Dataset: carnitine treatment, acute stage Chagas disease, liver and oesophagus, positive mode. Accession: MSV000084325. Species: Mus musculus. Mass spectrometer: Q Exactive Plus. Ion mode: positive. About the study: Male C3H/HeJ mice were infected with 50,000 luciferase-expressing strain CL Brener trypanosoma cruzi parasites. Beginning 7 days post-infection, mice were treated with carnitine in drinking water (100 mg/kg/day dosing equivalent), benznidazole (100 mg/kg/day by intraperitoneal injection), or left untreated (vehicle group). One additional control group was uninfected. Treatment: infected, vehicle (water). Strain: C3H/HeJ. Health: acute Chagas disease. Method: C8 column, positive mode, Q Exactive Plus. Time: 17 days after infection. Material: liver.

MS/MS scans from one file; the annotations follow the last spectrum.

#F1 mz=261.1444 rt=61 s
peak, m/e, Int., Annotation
1, 86.097, 999, C5H12N+ (C6H9NO5 lost)
2, 84.045, 602, C4H6NO+ (C7H15NO4 lost)
3, 72.081, 522, C4H10N+ (C7H11NO5 lost)
4, 70.066, 370, C4H8N+ (C7H13NO5 lost)
5, 132.102, 311, C6H14NO2+ (C5H7NO3 lost)
6, 162.076, 290, C6H12NO4+ (C5H9NO lost)
7, 84.081, 184, C5H10N+ (C6H11NO5 lost)
8, 243.134, 175, C11H19N2O4+ (H2O lost)
9, 144.066, 164, C6H10NO3+ (C5H11NO2 lost)
10, 114.092, 129, C6H12NO+ (C5H9NO4 lost)
11, 102.055, 115, C4H8NO2+ (C7H13NO3 lost)
12, 197.128, 107, C10H17N2O2+ (CH2O2 + H2O lost)
13, 130.050, 106, C5H8NO3+ (C6H13NO2 lost)
14, 81.070, 105, C6H9+ (C5H12N2O5 lost)
#F2 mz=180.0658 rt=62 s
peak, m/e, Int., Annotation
1, 108.045, 999, C6H6NO+ (C3H4O2 lost)
2, 152.070, 709, C8H10NO2+ (CO lost)
3, 136.076, 560, C8H10NO+ (CO2 lost)
4, 134.060, 411, C8H8NO+ (CH2O2 lost)
5, 162.091, 395, 
6, 178.086, 370, 
7, 79.055, 350, C6H7+ (C3H3NO3 lost)
8, 154.086, 336, 
9, 180.065, 333, precursor
10, 91.055, 271, C7H7+ (C2H3NO3 lost)
11, 106.065, 268, C7H8N+ (C2H2O3 lost)
12, 125.060, 247, C7H9O2+ (C2HNO lost)
13, 135.044, 241, C8H7O2+ (CH3NO lost)
14, 163.039, 236, C9H7O3+ (NH3 lost)
#F3 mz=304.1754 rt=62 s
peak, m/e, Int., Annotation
1, 304.175, 999, precursor
2, 85.029, 933, C4H5O2+
3, 125.060, 462, C7H9O2+ (C7H17NO4 lost)
4, 143.070, 225, C7H11O3+ (C7H15NO3 lost)
5, 69.070, 198, C5H9+
6, 60.081, 177, C3H10N+
7, 97.065, 143, C6H9O+
8, 115.076, 122, C6H11O2+ (C8H15NO4 lost)
9, 227.091, 98, C11H15O5+ (C3H11NO lost)
10, 245.102, 97, C11H17O6+ (C3H9N lost)
11, 86.097, 76, C5H12N+
12, 70.066, 70, C4H8N+
13, 113.060, 66, C6H9O2+ (C8H17NO4 lost)
14, 73.065, 52, C4H9O+
#F4 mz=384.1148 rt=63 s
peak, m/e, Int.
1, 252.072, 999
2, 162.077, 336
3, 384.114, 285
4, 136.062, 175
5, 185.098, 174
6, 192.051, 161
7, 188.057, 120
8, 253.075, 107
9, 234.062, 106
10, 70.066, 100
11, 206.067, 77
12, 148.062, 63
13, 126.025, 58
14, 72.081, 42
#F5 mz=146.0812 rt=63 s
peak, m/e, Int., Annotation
1, 99.044, 999, C5H7O2+ (CH5NO lost)
2, 71.050, 302, C4H7O+ (C2H5NO2 lost)
3, 127.039, 197, 
4, 81.034, 110, C5H5O+ (CH7NO2 lost)
5, 86.097, 100, 
6, 53.039, 85, C4H5+ (C2H7NO3 lost)
7, 100.048, 70, 
8, 84.045, 65, C4H6NO+ (C2H6O2 lost)
9, 85.029, 60, C4H5O2+ (C2H7NO lost)
10, 118.065, 54, 
11, 55.019, 45, C3H3O+ (C3H9NO2 lost)
12, 57.034, 44, C3H5O+ (C3H7NO2 lost)
#F6 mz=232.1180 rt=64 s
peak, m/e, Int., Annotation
1, 86.097, 999, C5H12N+ (C5H6O5 lost)
2, 85.029, 872, C4H5O2+ (C6H13NO3 lost)
3, 232.117, 785, precursor
4, 70.066, 508, C4H8N+ (C6H10O5 lost)
5, 72.081, 315, C4H10N+ (C6H8O5 lost)
6, 214.107, 212, C10H16NO4+ (H2O lost)
7, 84.081, 190, C5H10N+ (C5H8O5 lost)
8, 230.138, 156, 
9, 142.086, 135, C7H12NO2+ (C3H6O3 lost)
10, 99.044, 135, C5H7O2+ (C5H11NO3 lost)
11, 71.050, 127, C4H7O+ (C6H11NO4 lost)
12, 216.122, 125, 
13, 116.071, 125, C5H10NO2+ (C5H8O3 lost)
14, 173.081, 120, C8H13O4+ (C2H5NO lost)
#F7 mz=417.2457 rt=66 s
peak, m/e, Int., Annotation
1, 86.097, 999, C5H12N+
2, 417.245, 878, precursor
3, 70.066, 330, C4H8N+
4, 175.119, 185, C6H15N4O2+
5, 116.071, 95, C5H10NO2+
6, 60.045, 87, C2H6NO+
7, 60.056, 80, 
8, 158.092, 74, C6H12N3O2+
9, 69.070, 72, C5H9+
10, 156.113, 63, C7H14N3O+
11, 84.081, 60, C5H10N+
12, 87.100, 56, 
13, 72.081, 51, C4H10N+
14, 112.087, 48, C5H10N3+
#F8 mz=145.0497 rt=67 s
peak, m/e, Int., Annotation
1, 99.044, 999, C5H7O2+ (CH2O2 lost)
2, 71.050, 337, C4H7O+ (C2H2O3 lost)
3, 127.039, 231, C6H7O3+ (H2O lost)
4, 145.050, 110, precursor
5, 86.097, 102, 
6, 81.034, 93, C5H5O+ (CH2O2 + H2O lost)
7, 53.039, 67, C4H5+ (C2H4O4 lost)
8, 100.048, 63, 
9, 85.029, 50, C4H5O2+ (C2H4O2 lost)
10, 57.034, 46, C3H5O+ (C3H4O3 lost)
11, 55.018, 45, C3H3O+ (C3H6O3 lost)
12, 98.060, 44, 
13, 118.065, 41, 
#F9 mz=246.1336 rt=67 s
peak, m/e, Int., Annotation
1, 246.133, 999, precursor
2, 85.029, 560, C4H5O2+ (C7H15NO3 lost)
3, 84.081, 462, C5H10N+ (C6H10O5 lost)
4, 228.123, 440, C11H18NO4+ (H2O lost)
5, 113.035, 327, 
6, 86.097, 299, C5H12N+ (C6H8O5 lost)
7, 70.066, 181, C4H8N+ (C7H12O5 lost)
8, 72.081, 152, C4H10N+ (C7H10O5 lost)
9, 230.138, 150, 
10, 107.049, 137, C7H7O+ (C4H13NO4 lost)
11, 98.097, 133, C6H12N+ (C5H8O5 lost)
12, 156.102, 126, C8H14NO2+ (C3H6O3 lost)
13, 244.153, 105, 
14, 231.068, 100, 
#F10 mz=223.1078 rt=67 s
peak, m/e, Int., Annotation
1, 120.081, 999, C8H10N+ (C3H5NO3 lost)
2, 166.086, 404, C9H12NO2+ (C2H3NO lost)
3, 172.952, 150, 
4, 177.102, 149, C10H13N2O+ (CH2O2 lost)
5, 91.054, 99, C7H7+ (C4H8N2O3 lost)
6, 121.084, 89, 
7, 176.107, 88, 
8, 58.066, 81, C3H8N+ (C8H7NO3 lost)
9, 198.968, 71, 
10, 119.049, 70, C8H7O+ (C3H8N2O2 lost)
11, 223.109, 70, precursor
12, 178.122, 65, 
13, 154.941, 65, 
14, 93.070, 64, C7H9+ (C4H6N2O3 lost)
#F11 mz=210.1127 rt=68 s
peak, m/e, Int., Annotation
1, 70.066, 999, C4H8N+ (C7H8O3 lost)
2, 210.112, 965, precursor
3, 86.097, 775, C5H12N+ (C6H4O3 lost)
4, 186.966, 715, 
5, 164.107, 626, C10H14NO+ (CH2O2 lost)
6, 56.965, 601, 
7, 84.081, 533, C5H10N+ (C6H6O3 lost)
8, 67.055, 498, C5H7+ (C6H9NO3 lost)
9, 188.924, 481, 
10, 81.070, 459, C6H9+ (C5H7NO3 lost)
11, 193.930, 442, 
12, 98.060, 431, C5H8NO+ (C6H8O2 lost)
13, 120.081, 430, C8H10N+ (C3H6O3 lost)
14, 166.086, 413, C9H12NO2+ (C2H4O lost)
#F12 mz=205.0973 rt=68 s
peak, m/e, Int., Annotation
1, 188.070, 999, C11H10NO2+ (NH3 lost)
2, 146.060, 857, C9H8NO+ (C2H5NO lost)
3, 118.065, 324, C8H8N+ (*c1c[nH]c2ccccc12)
4, 144.081, 183, C10H10N+ (CH3NO2 lost)
5, 189.074, 116, 
6, 159.092, 97, C10H11N2+ tryptophan immonium
7, 132.081, 91, C9H10N+ (*Cc1c[nH]c2ccccc12)
8, 147.063, 90, 
9, 60.045, 72, 
10, 170.060, 63, C11H8NO+ (H2O + NH3 lost)
11, 143.073, 41, 

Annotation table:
F1 (261.1444): Likely formula C11H20N2O5 ([M+H]+, ion C11H21N2O5+). Likely class: Carboxylic acids and derivatives.
Ranked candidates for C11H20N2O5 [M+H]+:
  0.10 glutamylisoleucine, CCC(C)C(NC(=O)C(N)CCC(=O)O)C(=O)O
  0.07 Glu-Leu, CC(C)CC(NC(=O)C(N)CCC(=O)O)C(=O)O
  0.83 none of these
F2 (180.0658): Ion formula C9H10NO3+; adduct and structure open.
Ranked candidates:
  0.30 dopa, NC(Cc1ccc(O)c(O)c1)C(=O)O as [M+H-H2O]+
  0.09 Erbstatin, O=CNC=Cc1cc(O)ccc1O as [M+H]+
  0.61 none of these
F3 (304.1754): [M+H]+ of CAR 7:1;O2, C14H25NO6 (rule-based lipid annotation).
F4 (384.1148): Tentative: S-N6-succinyladenosine (C14H17N5O8, [M+H]+), O=C(O)CC(Nc1ncnc2c1ncn2C1OC(CO)C(O)C1O)C(=O)O, or a close isomer. Class: Purine nucleosides.
F5 (146.0812): Ion formula C6H12NO3+; adduct and structure open.
F6 (232.1180): Best ion formula, uncertain: C10H18NO5+. This ion alone may not settle the call.
F7 (417.2457): Likely formula C17H32N6O6 ([M+H]+, ion C17H33N6O6+). Likely class: Polypeptides.
F8 (145.0497): Formula only (level 4): C6H8O4, [M+H]+.
F9 (246.1336): Ion formula C11H20NO5+; adduct and structure open. This ion alone may not settle the call.
F10 (223.1078): Tentative: Glycyl-L-phenylalanine (C11H14N2O3, [M+H]+), NCC(=O)NC(Cc1ccccc1)C(=O)O, or a close isomer. Class: Organic acids and derivatives / Carboxylic acids and derivatives.
F11 (210.1127): Ion formula C11H16NO3+; adduct and structure open.
F12 (205.0973): Level 2: Tryptophan | C11H12N2O2 | [M+H]+ | NC(Cc1c[nH]c2ccccc12)C(=O)O. (Indoles and derivatives)
